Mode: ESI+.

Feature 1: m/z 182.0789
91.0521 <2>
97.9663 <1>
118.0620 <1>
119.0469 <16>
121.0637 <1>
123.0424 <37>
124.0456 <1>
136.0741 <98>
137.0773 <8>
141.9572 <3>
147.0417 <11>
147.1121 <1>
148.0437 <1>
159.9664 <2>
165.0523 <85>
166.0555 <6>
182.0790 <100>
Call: Main product ions: 165.0523 C9H9O3+, 136.0741 C8H10NO+, 123.0424 C7H7O2+, 119.0469 C8H7O+. The ion is C9H12NO3+. May be an in-source fragment. tR 34 s.

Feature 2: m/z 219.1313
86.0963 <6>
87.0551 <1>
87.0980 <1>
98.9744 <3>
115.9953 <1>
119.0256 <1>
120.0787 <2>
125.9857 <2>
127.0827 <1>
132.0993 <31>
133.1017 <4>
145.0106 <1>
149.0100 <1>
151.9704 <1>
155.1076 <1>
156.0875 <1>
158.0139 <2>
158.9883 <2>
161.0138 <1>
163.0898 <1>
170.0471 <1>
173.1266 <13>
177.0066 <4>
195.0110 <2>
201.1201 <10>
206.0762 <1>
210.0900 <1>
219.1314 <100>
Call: Likely formula C9H18N2O4 ([M+H]+, ion C9H19N2O4+). Likely class: Carboxylic acids and derivatives. tR 77 s.
Ranked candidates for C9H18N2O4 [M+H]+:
- Serylleucine, CC(C)CC(NC(=O)C(N)CO)C(=O)O 0.33
- Ser-Ile, CCC(C)C(NC(=O)C(N)CO)C(=O)O 0.09
- other 0.58

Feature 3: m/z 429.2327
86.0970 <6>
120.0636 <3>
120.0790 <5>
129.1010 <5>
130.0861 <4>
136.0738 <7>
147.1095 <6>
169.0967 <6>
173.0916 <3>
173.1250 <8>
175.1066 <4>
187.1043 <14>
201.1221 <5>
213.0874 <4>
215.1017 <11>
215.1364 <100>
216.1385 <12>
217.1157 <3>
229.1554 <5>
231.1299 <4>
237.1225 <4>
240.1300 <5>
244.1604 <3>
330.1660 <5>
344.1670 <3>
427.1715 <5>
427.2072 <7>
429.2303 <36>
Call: Likely formula C19H32N4O7 ([M+H]+, ion C19H33N4O7+). tR 124 s.
Ranked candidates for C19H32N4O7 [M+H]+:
- CC(C)C(N)C(=O)NC(CC(=O)O)C(=O)N1CCCC1C(=O)NC(C(=O)O)C(C)C (in silico) 0.06
- CC(C)C(NC(=O)C1CCCN1C(=O)C(NC(=O)C(N)CC(=O)O)C(C)C)C(=O)O (in silico) 0.06
- other 0.88

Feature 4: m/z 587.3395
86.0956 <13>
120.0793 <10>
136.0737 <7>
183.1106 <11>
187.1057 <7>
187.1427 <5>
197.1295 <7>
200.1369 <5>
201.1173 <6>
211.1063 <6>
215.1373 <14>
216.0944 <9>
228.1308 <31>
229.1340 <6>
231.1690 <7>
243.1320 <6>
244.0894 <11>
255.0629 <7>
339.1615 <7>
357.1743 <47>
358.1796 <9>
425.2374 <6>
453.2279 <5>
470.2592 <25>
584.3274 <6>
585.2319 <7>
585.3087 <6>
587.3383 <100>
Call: Fragment formulas: 357.1743 C15H25N4O6+, 215.1373 C10H19N2O3+, 86.0956 C5H12N+. Likely formula C26H46N6O9 ([M+H]+, ion C26H47N6O9+). tR 165 s.

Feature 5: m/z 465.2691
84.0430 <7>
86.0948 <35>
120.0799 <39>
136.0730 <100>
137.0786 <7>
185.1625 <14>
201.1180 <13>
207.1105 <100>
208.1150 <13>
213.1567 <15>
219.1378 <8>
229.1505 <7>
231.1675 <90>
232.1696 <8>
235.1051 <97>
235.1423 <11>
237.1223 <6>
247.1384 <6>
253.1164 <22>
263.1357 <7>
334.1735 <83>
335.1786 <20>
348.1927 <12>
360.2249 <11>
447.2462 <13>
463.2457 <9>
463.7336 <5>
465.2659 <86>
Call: Main product ions: 334.1735 C17H24N3O4+, 235.1051 C12H15N2O3+, 231.1675 C11H23N2O3+, 207.1105 C11H15N2O2+. Likely formula C23H36N4O6 ([M+H]+, ion C23H37N4O6+). tR 167 s.

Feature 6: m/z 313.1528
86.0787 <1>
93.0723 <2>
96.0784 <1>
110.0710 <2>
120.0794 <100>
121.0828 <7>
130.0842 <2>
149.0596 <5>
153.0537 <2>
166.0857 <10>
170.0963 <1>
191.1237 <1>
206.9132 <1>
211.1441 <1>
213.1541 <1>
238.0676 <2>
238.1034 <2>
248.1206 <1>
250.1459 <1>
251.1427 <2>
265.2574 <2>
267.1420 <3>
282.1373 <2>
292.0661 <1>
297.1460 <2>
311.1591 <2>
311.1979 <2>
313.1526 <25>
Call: Main product ions: 166.0857 C9H12NO2+, 149.0596 C9H9O2+, 120.0794 C8H10N+. [M+H]+ of C18H20N2O3: Phe-Phe, NC(Cc1ccccc1)C(=O)NC(Cc1ccccc1)C(=O)O, or an isomer much like it. Likely class: Carboxylic acids and derivatives. tR 167 s.
Ranked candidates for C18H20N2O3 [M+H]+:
- Phe-Phe, NC(Cc1ccccc1)C(=O)NC(Cc1ccccc1)C(=O)O 0.91
- other 0.09

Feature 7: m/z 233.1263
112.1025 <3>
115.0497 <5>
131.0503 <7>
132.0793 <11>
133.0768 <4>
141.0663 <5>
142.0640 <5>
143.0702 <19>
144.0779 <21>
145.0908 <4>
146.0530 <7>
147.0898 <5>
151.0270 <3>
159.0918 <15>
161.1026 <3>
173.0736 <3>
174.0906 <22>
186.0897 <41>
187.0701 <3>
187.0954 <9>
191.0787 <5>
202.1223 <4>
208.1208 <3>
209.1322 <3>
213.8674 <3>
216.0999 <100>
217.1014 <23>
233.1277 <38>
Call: Likely formula C13H16N2O2 ([M+H]+, ion C13H17N2O2+). tR 170 s.
Ranked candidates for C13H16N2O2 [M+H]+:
- Tryptophan ethyl ester, CCOC(=O)C(N)Cc1c[nH]c2ccccc12 0.48
- other 0.52

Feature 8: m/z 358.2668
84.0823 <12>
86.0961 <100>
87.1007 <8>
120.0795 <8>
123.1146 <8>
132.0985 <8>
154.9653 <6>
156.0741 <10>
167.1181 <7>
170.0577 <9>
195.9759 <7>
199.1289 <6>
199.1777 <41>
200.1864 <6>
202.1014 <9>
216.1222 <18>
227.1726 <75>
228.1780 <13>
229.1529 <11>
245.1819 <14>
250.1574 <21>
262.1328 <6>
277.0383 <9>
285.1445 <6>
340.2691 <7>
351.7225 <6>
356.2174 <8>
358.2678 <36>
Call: Likely formula C18H35N3O4 ([M+H]+, ion C18H36N3O4+). tR 188 s.
Ranked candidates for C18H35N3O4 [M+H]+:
- Leu-leu-leu, CC(C)CC(N)C(=O)NC(CC(C)C)C(=O)NC(CC(C)C)C(=O)O 0.14
- Ile-Ile-Ile, CCC(C)C(N)C(=O)NC(C(=O)NC(C(=O)O)C(C)CC)C(C)CC 0.04
- Ile-Leu-Leu, CCC(C)C(N)C(=O)NC(CC(C)C)C(=O)NC(CC(C)C)C(=O)O 0.03
- Leu-Ile-Leu, CCC(C)C(NC(=O)C(N)CC(C)C)C(=O)NC(CC(C)C)C(=O)O 0.03
- other 0.76

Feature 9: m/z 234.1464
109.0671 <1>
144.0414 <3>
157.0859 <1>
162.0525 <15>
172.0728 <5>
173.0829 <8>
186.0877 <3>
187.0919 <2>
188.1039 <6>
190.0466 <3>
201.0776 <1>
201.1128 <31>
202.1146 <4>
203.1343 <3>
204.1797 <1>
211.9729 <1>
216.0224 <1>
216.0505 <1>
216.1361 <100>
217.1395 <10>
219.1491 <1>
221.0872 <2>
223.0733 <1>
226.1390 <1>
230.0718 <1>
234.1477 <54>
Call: Main product ions: 216.1361 C14H18NO+, 162.0525 C9H8NO2+. The ion is C14H20NO2+. Likely class: Indoles and derivatives. tR 193 s.

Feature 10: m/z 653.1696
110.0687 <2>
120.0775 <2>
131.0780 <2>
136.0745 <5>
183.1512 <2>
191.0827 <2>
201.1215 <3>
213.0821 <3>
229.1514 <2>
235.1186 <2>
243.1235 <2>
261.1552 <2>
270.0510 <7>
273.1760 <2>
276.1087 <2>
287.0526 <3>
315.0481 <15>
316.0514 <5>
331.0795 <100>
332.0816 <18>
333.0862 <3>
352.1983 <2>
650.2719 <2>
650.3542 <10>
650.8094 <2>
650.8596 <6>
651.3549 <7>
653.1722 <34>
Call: The ion is C29H33O17+. Likely class: Flavonoids. tR 198 s.

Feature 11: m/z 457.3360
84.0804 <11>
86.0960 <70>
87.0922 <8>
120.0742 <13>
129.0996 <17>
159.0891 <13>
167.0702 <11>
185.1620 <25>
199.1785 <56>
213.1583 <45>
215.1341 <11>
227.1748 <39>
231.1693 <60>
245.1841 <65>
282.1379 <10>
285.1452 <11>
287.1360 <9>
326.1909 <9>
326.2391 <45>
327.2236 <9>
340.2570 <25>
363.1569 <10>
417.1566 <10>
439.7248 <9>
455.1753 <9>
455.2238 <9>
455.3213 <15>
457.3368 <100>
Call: Assigned ions: 245.1841 C12H25N2O3+, 231.1693 C11H23N2O3+, 86.0960 C5H12N+. Likely formula C23H44N4O5 ([M+H]+, ion C23H45N4O5+). tR 212 s.

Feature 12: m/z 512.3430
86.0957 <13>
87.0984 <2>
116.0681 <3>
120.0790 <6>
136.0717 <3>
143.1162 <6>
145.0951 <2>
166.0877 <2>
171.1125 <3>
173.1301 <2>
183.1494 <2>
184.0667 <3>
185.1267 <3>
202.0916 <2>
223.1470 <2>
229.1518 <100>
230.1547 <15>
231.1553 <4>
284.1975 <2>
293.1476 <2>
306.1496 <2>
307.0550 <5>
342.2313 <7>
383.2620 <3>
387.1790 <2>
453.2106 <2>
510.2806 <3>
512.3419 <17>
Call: Likely formula C25H45N5O6 ([M+H]+, ion C25H46N5O6+). tR 230 s.

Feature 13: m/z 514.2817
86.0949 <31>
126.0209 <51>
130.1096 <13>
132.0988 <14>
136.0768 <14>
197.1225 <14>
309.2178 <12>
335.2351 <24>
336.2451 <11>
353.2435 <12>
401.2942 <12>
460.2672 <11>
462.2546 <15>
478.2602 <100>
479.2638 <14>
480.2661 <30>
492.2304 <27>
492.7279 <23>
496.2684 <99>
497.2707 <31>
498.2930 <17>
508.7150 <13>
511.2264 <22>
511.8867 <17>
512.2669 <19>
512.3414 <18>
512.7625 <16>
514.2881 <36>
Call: Fragments: 496.2684 C26H42NO6S+, 478.2602 C26H40NO5S+, 126.0209 C2H8NO3S+, 86.0949 C5H12N+. The ion is C26H44NO7S+. Likely class: Steroids and steroid derivatives. tR 250 s.
Ranked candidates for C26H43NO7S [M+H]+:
- 7-oxo-taurodeoxycholate, CC(CCC(=O)NCCS(=O)(=O)O)C1CCC2C3C(=O)CC4CC(O)CCC4(C)C3CC(O)C12C 0.14
- other 0.86

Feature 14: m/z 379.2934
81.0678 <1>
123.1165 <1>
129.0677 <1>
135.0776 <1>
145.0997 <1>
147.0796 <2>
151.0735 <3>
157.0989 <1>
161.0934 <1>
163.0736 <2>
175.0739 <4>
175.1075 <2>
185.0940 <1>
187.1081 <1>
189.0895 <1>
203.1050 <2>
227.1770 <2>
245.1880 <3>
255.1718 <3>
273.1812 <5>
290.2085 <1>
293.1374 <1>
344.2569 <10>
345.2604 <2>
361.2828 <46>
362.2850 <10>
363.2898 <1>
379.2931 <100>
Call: Likely formula C22H38N2O3 ([M+H]+, ion C22H39N2O3+). tR 306 s.

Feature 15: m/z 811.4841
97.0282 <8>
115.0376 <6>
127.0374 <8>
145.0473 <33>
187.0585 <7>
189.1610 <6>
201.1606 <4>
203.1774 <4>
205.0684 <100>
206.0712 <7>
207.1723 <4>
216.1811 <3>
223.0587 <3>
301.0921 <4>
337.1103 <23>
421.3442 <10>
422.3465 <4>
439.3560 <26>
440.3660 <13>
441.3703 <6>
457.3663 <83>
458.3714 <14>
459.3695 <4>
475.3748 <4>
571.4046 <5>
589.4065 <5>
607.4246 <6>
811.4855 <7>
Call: Likely formula C43H70O14 ([M+H]+, ion C43H71O14+). tR 351 s.

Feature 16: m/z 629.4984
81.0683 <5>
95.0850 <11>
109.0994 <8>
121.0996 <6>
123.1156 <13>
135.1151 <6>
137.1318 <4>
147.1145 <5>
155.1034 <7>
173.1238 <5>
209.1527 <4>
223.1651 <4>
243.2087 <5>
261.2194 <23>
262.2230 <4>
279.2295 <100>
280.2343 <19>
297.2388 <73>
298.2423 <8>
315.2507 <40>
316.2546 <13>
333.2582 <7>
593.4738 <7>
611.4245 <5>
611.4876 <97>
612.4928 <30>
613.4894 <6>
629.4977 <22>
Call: The ion is C36H69O8+. tR 368 s.

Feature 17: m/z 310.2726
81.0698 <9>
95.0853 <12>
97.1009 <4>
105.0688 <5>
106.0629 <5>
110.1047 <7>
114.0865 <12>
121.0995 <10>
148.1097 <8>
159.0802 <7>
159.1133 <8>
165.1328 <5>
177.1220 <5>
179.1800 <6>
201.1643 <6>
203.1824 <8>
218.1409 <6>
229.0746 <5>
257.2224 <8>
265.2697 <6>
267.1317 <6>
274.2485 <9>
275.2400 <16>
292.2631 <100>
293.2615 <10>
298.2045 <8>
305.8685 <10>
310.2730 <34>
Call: Fragment formulas: 292.2631 C19H34NO+, 95.0853 C7H11+. The ion is C19H36NO2+. tR 392 s.

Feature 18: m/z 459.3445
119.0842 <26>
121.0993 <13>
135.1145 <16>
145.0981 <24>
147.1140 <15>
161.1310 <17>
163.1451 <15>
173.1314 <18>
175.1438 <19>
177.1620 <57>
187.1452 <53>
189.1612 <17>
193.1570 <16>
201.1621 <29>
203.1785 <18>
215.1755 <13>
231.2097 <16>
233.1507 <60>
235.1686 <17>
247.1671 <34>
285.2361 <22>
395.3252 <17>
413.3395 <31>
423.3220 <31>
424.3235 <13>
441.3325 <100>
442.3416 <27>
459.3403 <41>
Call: The ion is C29H47O4+. Likely class: Prenol lipids. tR 407 s.

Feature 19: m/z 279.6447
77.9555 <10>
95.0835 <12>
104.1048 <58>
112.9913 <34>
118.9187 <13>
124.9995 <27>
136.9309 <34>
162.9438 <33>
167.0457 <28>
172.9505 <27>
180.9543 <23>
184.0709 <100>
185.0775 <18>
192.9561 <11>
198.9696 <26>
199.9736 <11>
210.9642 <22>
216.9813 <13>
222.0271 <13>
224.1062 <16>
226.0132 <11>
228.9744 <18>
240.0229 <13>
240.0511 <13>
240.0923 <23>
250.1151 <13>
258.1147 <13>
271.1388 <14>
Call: No annotation. tR 434 s.

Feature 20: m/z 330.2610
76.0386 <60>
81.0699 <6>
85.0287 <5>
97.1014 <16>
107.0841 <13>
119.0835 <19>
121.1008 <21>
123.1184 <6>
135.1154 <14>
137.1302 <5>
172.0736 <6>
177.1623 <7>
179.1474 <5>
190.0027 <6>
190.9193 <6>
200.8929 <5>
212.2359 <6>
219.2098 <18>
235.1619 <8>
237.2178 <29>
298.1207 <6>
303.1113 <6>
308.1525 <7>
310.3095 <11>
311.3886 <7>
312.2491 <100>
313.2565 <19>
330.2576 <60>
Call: Main product ions: 312.2491 C18H34NO3+, 237.2178 C16H29O+, 76.0386 C2H6NO2+. Level 3: C18H35NO4 | [M+H]+ | 3-hydroxyhexadecanoyl glycine or isomer | CCCCCCCCCCCCCC(O)CC(=O)NCC(=O)O Branching and double-bond position are not determined by this spectrum. tR 470 s.

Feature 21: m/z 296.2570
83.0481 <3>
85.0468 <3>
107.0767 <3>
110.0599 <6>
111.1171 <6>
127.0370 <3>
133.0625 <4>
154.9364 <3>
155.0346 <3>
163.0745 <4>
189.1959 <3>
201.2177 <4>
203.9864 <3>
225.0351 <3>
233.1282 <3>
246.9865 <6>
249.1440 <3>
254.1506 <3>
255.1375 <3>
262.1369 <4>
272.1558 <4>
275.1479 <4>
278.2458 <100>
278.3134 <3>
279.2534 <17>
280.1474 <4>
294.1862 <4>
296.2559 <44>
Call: Assigned ions: 278.2458 C18H32NO+, 111.1171 C8H15+, 110.0599 C6H8NO+. The ion is C18H34NO2+. tR 486 s.

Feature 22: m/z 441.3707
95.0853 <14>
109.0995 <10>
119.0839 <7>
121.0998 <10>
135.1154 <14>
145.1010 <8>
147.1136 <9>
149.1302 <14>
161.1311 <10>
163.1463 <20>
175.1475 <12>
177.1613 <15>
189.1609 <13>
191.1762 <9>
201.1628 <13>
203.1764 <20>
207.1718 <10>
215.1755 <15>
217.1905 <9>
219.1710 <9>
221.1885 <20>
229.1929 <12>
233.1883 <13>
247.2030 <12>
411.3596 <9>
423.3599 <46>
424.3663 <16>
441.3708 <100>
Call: [M+H]+ of C30H48O2. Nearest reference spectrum Soyaspongenol C, CC1(C)C=CC2(C)CCC3(C)C(=CCC4C5(C)CCC(O)C(C)(CO)C5CCC43C)C2C1; the fit is partial, so an isomer is as likely. tR 510 s.

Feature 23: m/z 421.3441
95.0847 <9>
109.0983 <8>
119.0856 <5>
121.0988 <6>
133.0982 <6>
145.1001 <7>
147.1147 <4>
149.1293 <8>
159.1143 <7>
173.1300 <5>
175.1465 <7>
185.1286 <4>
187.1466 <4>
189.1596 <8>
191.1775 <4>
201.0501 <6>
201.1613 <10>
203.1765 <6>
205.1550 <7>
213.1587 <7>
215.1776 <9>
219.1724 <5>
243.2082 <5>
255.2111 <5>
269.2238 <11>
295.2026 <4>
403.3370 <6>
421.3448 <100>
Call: The ion is C30H45O+. tR 528 s.

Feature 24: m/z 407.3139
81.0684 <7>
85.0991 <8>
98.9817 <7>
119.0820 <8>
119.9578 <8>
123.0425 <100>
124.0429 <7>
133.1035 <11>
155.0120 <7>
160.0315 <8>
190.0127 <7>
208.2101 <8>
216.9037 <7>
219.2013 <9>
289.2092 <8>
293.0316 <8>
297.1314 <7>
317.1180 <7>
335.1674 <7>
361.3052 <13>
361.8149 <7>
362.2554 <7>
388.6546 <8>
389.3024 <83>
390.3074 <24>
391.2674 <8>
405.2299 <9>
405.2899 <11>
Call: The ion is C25H43O4+. tR 557 s.

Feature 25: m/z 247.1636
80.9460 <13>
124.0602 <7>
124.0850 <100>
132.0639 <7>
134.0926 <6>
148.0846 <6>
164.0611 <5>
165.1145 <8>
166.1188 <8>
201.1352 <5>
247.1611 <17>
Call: The ion is C12H19N6+. tR 850 s.

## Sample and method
Sample origin: Mus musculus
Instrument: maXis
Preparation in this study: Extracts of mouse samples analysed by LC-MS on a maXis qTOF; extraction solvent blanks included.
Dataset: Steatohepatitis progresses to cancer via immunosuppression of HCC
Tags: HCC, NAFLD, NASH
Repository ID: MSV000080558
